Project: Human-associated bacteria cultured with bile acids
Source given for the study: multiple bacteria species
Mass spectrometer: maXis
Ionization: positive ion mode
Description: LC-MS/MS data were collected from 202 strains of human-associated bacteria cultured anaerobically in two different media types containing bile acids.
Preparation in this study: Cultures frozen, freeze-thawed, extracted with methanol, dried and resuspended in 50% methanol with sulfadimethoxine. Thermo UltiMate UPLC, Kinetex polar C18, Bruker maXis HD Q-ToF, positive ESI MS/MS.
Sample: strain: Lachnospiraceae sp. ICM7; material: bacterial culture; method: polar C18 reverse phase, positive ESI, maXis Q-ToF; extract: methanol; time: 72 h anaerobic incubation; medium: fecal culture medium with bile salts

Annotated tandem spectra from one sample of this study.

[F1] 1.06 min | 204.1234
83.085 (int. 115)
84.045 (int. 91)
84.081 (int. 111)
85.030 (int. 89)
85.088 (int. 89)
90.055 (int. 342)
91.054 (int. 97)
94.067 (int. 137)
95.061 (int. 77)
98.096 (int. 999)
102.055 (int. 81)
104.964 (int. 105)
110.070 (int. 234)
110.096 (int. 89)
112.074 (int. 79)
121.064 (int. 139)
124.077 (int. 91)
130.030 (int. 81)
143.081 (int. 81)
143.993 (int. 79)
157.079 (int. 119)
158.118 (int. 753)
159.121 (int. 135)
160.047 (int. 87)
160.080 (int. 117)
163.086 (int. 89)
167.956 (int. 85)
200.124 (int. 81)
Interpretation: Composition C9H18NO4+; not identified further. Class: Carboxylic acids and derivatives. Confidence 0.99.
Peak formulas, by exact mass: m/z 158.118 C8H16NO2+ (CH2O2 lost) | m/z 110.096 C7H12N+ (C2H6O4 lost) | m/z 102.055 C4H8NO2+ | m/z 98.096 C6H12N+ | m/z 91.054 C7H7+ | m/z 90.055 C3H8NO2+ | m/z 84.081 C5H10N+ | m/z 84.045 C4H6NO+ | m/z 83.085 C6H11+

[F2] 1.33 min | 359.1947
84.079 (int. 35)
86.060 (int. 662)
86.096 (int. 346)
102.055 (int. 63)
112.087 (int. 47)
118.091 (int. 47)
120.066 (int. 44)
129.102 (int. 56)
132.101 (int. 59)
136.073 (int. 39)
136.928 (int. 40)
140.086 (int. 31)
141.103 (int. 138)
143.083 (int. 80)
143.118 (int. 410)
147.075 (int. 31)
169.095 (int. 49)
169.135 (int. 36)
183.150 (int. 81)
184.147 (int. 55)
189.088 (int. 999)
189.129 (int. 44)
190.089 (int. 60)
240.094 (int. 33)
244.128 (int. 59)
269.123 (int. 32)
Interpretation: Likely formula C15H26N4O6 ([M+H]+, ion C15H27N4O6+). Class: Carboxylic acids and derivatives. Confidence 0.93.
Possible structures for C15H26N4O6 [M+H]+ (probability): CC(C)CC(NC(=O)CN)C(=O)N1CC(O)CC1C(=O)NCC(=O)O (in silico) 0.10 | CCC(C)C(NC(=O)CN)C(=O)N1CC(O)CC1C(=O)NCC(=O)O (in silico) 0.04 | other 0.86
Peak formulas, by exact mass: m/z 189.129 C13H17O+ | m/z 189.088 C7H13N2O4+ | m/z 183.150 C10H19N2O+ | m/z 143.118 C7H15N2O+ | m/z 143.083 C6H11N2O2+ | m/z 141.103 C7H13N2O+ | m/z 129.102 C6H13N2O+ | m/z 120.066 C4H10NO3+ | m/z 112.087 C5H10N3+ | m/z 102.055 C4H8NO2+ | m/z 86.096 C5H12N+ | m/z 86.060 C4H8NO+

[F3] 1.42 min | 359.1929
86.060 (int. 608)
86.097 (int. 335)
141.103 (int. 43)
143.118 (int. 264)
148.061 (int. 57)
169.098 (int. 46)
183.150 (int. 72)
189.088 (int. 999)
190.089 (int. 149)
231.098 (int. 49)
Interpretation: Likely formula C15H26N4O6 ([M+H]+, ion C15H27N4O6+). Class: Carboxylic acids and derivatives. Confidence 0.96.
Possible structures for C15H26N4O6 [M+H]+ (probability): CC(C)CC(NC(=O)CN)C(=O)N1CC(O)CC1C(=O)NCC(=O)O (in silico) 0.10 | CCC(C)C(NC(=O)CN)C(=O)N1CC(O)CC1C(=O)NCC(=O)O (in silico) 0.04 | other 0.86
Peak formulas, by exact mass: m/z 231.098 C9H15N2O5+ | m/z 189.088 C7H13N2O4+ | m/z 183.150 C10H19N2O+ | m/z 169.098 C8H13N2O2+ | m/z 148.061 C5H10NO4+ | m/z 143.118 C7H15N2O+ | m/z 141.103 C7H13N2O+ | m/z 86.097 C5H12N+ | m/z 86.060 C4H8NO+

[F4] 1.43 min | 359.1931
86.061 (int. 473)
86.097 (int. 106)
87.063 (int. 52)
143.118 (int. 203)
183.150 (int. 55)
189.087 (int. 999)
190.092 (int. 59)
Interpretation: Likely formula C15H26N4O6 ([M+H]+, ion C15H27N4O6+). Class: Carboxylic acids and derivatives. Confidence 0.97.
Possible structures for C15H26N4O6 [M+H]+ (probability): CC(C)CC(NC(=O)CN)C(=O)N1CC(O)CC1C(=O)NCC(=O)O (in silico) 0.10 | CCC(C)C(NC(=O)CN)C(=O)N1CC(O)CC1C(=O)NCC(=O)O (in silico) 0.04 | other 0.86
Peak formulas, by exact mass: m/z 189.087 C7H13N2O4+ | m/z 183.150 C10H19N2O+ | m/z 143.118 C7H15N2O+ | m/z 86.097 C5H12N+ | m/z 86.061 C4H8NO+

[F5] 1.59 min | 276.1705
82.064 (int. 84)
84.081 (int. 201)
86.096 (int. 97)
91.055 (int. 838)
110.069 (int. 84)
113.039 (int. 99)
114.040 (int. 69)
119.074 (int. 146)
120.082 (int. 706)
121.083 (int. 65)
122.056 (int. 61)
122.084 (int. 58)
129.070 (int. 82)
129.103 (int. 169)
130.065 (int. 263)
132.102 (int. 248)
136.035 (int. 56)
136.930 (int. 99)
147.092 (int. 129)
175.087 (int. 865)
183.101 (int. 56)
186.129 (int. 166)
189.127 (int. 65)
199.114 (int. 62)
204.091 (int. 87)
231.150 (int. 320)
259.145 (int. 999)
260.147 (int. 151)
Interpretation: Composition C15H22N3O2+; not identified further. Class: Carboxylic acids and derivatives. Confidence 1.00.
Possible structures for C15H21N3O2 [M+H]+ (probability): 3-(4-aminobutyl)-6-benzylpiperazine-2,5-dione, NCCCCC1NC(=O)C(Cc2ccccc2)NC1=O 0.41 | other 0.59
Peak formulas, by exact mass: m/z 259.145 C15H19N2O2+ (NH3 lost) | m/z 231.150 C14H19N2O+ (CH3NO lost) | m/z 189.127 C13H17O+ (C2H5N3O lost) | m/z 175.087 C10H11N2O+ | m/z 147.092 C9H11N2+ | m/z 132.102 C6H14NO2+ | m/z 130.065 C9H8N+ | m/z 129.070 C10H9+ | m/z 119.074 C8H9N+• | m/z 113.039 C9H5+ | m/z 91.055 C7H7+ | m/z 86.096 C5H12N+ | m/z 84.081 C5H10N+ | m/z 82.064 C5H8N+

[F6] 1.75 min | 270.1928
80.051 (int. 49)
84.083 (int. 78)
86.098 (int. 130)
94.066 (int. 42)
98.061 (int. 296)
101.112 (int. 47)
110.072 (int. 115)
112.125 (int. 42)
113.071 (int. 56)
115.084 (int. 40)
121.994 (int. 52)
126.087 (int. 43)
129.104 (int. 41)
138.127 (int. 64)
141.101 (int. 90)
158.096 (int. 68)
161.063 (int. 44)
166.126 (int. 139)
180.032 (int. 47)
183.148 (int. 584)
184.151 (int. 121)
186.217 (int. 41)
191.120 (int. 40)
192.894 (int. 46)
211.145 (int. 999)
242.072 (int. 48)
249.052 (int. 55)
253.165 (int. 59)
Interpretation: Likely formula C12H23N5O2 ([M+H]+, ion C12H24N5O2+). Class: Carboxylic acids and derivatives. Confidence 0.93.
Possible structures for C12H23N5O2 [M+H]+ (probability): cyclo(L-Leu-Arg), CC(C)CC1NC(=O)C(CCCNC(=N)N)NC1=O 0.49 | CCC(C)C1NC(=O)C(CCCNC(=N)N)NC1=O (in silico) 0.08 | other 0.43
Peak formulas, by exact mass: m/z 211.145 C11H19N2O2+ (CH5N3 lost) | m/z 138.127 C9H16N+ | m/z 113.071 C5H9N2O+ | m/z 110.072 C5H8N3+ | m/z 98.061 C5H8NO+

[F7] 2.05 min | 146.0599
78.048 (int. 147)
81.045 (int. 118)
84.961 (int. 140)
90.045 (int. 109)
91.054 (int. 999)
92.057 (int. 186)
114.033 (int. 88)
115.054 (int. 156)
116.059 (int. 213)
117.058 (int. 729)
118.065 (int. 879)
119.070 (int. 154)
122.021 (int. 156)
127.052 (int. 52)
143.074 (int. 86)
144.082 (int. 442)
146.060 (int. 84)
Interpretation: Composition C9H8NO+; not identified further. Class: Indoles and derivatives. Possibly formed in the source. Confidence 1.00.
Peak formulas, by exact mass: m/z 146.060 C9H8NO+ precursor | m/z 118.065 C8H8N+ (CO lost) | m/z 117.058 C8H7N+• | m/z 91.054 C7H7+ (C2HNO lost)

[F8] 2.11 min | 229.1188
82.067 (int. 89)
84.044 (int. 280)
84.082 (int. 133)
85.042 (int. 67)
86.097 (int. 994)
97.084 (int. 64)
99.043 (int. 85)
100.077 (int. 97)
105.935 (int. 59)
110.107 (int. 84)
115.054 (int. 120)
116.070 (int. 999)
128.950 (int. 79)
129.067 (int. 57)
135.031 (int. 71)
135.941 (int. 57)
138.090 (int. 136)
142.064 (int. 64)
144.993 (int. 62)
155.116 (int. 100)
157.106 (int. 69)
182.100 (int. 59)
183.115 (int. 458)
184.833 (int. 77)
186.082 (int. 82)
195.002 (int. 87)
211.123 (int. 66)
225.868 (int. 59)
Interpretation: Composition C10H17N2O4+; not identified further. Class: Carboxylic acids and derivatives. Confidence 0.93.
Peak formulas, by exact mass: m/z 129.067 C5H9N2O2+ | m/z 116.070 C5H10NO2+ | m/z 115.054 C9H7+ | m/z 86.097 C5H12N+ | m/z 84.082 C5H10N+ | m/z 84.044 C4H6NO+

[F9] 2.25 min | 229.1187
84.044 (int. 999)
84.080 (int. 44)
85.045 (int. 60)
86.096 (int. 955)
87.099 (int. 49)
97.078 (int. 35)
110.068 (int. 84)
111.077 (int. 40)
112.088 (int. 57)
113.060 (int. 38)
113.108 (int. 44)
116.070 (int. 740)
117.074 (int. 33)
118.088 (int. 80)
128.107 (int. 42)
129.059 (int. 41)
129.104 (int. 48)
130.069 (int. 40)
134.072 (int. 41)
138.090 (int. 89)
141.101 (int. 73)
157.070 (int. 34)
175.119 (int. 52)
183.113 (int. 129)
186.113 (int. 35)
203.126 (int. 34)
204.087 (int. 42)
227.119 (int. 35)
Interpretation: Likely formula C10H16N2O4 ([M+H]+, ion C10H17N2O4+). Class: Carboxylic acids and derivatives. Confidence 0.76.
Peak formulas, by exact mass: m/z 183.113 C9H15N2O2+ (CH2O2 lost) | m/z 128.107 C7H14NO+ | m/z 116.070 C5H10NO2+ | m/z 113.108 C6H13N2+ | m/z 86.096 C5H12N+ | m/z 84.080 C5H10N+ | m/z 84.044 C4H6NO+

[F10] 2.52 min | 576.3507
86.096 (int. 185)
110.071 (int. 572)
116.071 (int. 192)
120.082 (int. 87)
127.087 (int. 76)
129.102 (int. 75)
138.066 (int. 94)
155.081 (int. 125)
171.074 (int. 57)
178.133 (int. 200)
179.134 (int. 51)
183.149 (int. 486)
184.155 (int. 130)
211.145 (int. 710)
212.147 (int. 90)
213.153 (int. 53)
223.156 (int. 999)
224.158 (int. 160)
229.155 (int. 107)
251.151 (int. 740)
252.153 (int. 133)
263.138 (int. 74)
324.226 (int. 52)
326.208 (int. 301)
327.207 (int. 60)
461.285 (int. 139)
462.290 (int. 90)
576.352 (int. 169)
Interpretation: Likely formula C28H45N7O6 ([M+H]+, ion C28H46N7O6+). Class: Polypeptides. Confidence 0.97.
Possible structures for C28H45N7O6 [M+H]+ (probability): CC(C)CC(NC(=O)C1CCCN1C(=O)C(CC(C)C)NC(=O)C(N)Cc1cnc[nH]1)C(=O)N1CCCC1C(=O)O 0.13 | CCC(C)C(NC(=O)C1CCCN1C(=O)C(NC(=O)C(N)Cc1cnc[nH]1)C(C)CC)C(=O)N1CCCC1C(=O)O (in silico) 0.04 | CCC(C)C(NC(=O)C(N)Cc1cnc[nH]1)C(=O)N1CCCC1C(=O)NC(CC(C)C)C(=O)N1CCCC1C(=O)O (in silico) 0.03 | other 0.80
Peak formulas, by exact mass: m/z 576.352 C28H46N7O6+ precursor | m/z 327.207 C20H27N2O2+ | m/z 251.151 C12H19N4O2+ | m/z 229.155 C11H21N2O3+ | m/z 223.156 C11H19N4O+ | m/z 211.145 C11H19N2O2+ | m/z 183.149 C10H19N2O+ | m/z 178.133 C10H16N3+ | m/z 155.081 C7H11N2O2+ | m/z 138.066 C6H8N3O+ | m/z 129.102 C6H13N2O+ | m/z 127.087 C6H11N2O+ | m/z 120.082 C8H10N+ | m/z 116.071 C5H10NO2+ | m/z 110.071 C5H8N3+ | m/z 86.096 C5H12N+

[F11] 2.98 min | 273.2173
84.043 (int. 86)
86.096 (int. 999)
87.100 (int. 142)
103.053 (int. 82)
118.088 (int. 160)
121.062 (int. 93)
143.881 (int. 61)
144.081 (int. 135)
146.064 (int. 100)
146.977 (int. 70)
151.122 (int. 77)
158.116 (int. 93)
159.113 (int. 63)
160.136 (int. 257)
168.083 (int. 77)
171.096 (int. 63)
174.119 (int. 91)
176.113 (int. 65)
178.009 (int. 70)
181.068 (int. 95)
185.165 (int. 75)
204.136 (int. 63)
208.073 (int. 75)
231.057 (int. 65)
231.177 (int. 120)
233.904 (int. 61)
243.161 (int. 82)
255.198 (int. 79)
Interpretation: Composition C14H29N2O3+; not identified further. Class: Carboxylic acids and derivatives. Confidence 0.92.
Peak formulas, by exact mass: m/z 185.165 C10H21N2O+ (C4H8O2 lost) | m/z 159.113 C7H15N2O2+ | m/z 144.081 C10H10N+ | m/z 121.062 C3H9N2O3+ | m/z 86.096 C5H12N+

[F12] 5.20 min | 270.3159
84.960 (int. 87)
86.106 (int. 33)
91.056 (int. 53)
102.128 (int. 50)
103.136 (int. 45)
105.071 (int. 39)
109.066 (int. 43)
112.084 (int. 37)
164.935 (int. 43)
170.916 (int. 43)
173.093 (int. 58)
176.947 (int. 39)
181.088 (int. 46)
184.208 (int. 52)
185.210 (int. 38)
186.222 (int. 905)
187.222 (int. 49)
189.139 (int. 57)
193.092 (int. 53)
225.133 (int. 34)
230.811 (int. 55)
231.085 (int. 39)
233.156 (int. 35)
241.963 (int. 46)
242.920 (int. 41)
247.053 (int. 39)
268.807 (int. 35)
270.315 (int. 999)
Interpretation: Composition C18H40N+; not identified further. Class: Organonitrogen compounds. Confidence 0.94.
Peak formulas, by exact mass: m/z 270.315 C18H40N+ precursor | m/z 186.222 C12H28N+ (C6H12 lost) | m/z 102.128 C6H16N+

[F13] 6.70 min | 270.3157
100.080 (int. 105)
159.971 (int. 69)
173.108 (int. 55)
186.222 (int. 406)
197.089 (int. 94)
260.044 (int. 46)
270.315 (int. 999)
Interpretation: Composition C18H40N+; not identified further. Class: Organonitrogen compounds. Confidence 0.97.
Peak formulas, by exact mass: m/z 270.315 C18H40N+ precursor | m/z 186.222 C12H28N+ (C6H12 lost)
